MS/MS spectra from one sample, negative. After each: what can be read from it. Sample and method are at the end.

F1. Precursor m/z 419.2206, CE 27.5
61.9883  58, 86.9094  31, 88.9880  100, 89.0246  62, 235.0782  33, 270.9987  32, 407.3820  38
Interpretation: Unknown.

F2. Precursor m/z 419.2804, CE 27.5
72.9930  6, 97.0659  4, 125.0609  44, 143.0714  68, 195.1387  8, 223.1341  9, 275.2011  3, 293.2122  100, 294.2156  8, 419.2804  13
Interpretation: The ion is C25H39O5-.
Peak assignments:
419.2804 precursor
293.2122 C18H29O3-
223.1341 C13H19O3-
195.1387 C12H19O2-
143.0714 C7H11O3-
125.0609 C7H9O2-
97.0659 C6H9O-
72.9930 C2HO3-

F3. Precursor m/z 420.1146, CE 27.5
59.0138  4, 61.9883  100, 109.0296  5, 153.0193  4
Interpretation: Precursor ion composition C16H22NO12-; no structure assigned.
Peak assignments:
109.0296 C6H5O2-

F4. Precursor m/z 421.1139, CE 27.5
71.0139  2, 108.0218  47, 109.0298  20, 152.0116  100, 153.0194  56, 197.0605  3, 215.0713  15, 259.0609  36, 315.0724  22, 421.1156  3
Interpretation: Ion C20H21O10-, likely [M-H]- of C20H22O10; structure open. Class: Organooxygen compounds.
Peak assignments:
421.1156 precursor
315.0724 C13H15O9-
259.0609 C14H11O5-
215.0713 C13H11O3-
153.0194 C7H5O4-
152.0116 C7H4O4-•
109.0298 C6H5O2-
108.0218 C6H4O2-•

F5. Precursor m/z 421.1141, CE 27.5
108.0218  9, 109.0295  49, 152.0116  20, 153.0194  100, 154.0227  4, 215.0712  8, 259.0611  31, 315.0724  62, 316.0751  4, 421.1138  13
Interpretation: Ion C20H21O10-, likely [M-H]- of C20H22O10; structure open.
Peak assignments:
421.1138 precursor
315.0724 C13H15O9-
259.0611 C14H11O5-
215.0712 C13H11O3-
153.0194 C7H5O4-
152.0116 C7H4O4-•
109.0295 C6H5O2-

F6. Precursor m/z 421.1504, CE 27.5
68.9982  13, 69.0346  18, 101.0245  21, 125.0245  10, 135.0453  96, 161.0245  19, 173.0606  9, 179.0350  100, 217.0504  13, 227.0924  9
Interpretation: Ion C21H25O9-, likely [M-H]- of C21H26O9; structure open. Class: Cinnamic acids and derivatives.
Peak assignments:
227.0924 C11H15O5-
217.0504 C12H9O4-
179.0350 C9H7O4-
173.0606 C11H9O2-
161.0245 C9H5O3-
135.0453 C8H7O2-
125.0245 C6H5O3-
101.0245 C4H5O3-
69.0346 C4H5O-
68.9982 C3HO2-

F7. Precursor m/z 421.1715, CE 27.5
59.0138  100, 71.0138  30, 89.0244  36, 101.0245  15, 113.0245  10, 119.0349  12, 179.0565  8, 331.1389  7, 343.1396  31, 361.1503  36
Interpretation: The ion is C18H29O11-.
Peak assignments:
361.1503 C16H25O9- (loss of C2H4O2)
343.1396 C16H23O8- (loss of C2H6O3)
179.0565 C6H11O6-
119.0349 C4H7O4-
113.0245 C5H5O3-
101.0245 C4H5O3-
89.0244 C3H5O3-
71.0138 C3H3O2-
59.0138 C2H3O2-

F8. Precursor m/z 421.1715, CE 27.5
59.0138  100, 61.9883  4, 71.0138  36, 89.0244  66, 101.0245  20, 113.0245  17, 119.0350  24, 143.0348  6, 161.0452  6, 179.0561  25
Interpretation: The ion is C18H29O11-.
Peak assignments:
179.0561 C6H11O6-
161.0452 C6H9O5-
143.0348 C6H7O4-
119.0350 C4H7O4-
113.0245 C5H5O3-
101.0245 C4H5O3-
89.0244 C3H5O3-
71.0138 C3H3O2-
59.0138 C2H3O2-

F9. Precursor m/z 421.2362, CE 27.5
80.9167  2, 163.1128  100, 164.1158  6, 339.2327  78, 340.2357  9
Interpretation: No annotation.

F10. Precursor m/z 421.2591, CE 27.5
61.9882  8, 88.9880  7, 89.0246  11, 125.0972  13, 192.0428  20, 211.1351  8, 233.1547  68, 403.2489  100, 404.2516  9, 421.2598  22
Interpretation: Ion C24H37O6-, likely [M-H]- of C24H38O6; structure open.
Peak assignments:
421.2598 precursor
403.2489 C24H35O5- (loss of H2O)
233.1547 C15H21O2-
211.1351 C12H19O3-
192.0428 C10H8O4-•
125.0972 C8H13O-
89.0246 C3H5O3-
88.9880 C2HO4-

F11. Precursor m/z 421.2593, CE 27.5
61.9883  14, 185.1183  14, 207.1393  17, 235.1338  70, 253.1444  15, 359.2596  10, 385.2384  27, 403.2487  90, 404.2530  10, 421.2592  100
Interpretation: The ion is C24H37O6-.
Peak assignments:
421.2592 precursor
403.2487 C24H35O5- (loss of H2O)
385.2384 C24H33O4- (loss of 2 H2O)
359.2596 C23H35O3- (loss of CH2O3)
253.1444 C14H21O4-
235.1338 C14H19O3-
207.1393 C13H19O2-
185.1183 C10H17O3-

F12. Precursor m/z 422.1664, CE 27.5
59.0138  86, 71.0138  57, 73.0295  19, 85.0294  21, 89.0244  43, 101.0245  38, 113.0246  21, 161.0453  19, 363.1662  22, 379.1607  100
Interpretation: Best ion formula, uncertain: C17H28NO11-.
Peak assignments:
379.1607 C16H27O10- (loss of HNCO)
363.1662 C16H27O9- (loss of CHNO2)
161.0453 C6H9O5-
113.0246 C5H5O3-
101.0245 C4H5O3-
89.0244 C3H5O3-
85.0294 C4H5O2-
73.0295 C3H5O2-
71.0138 C3H3O2-
59.0138 C2H3O2-
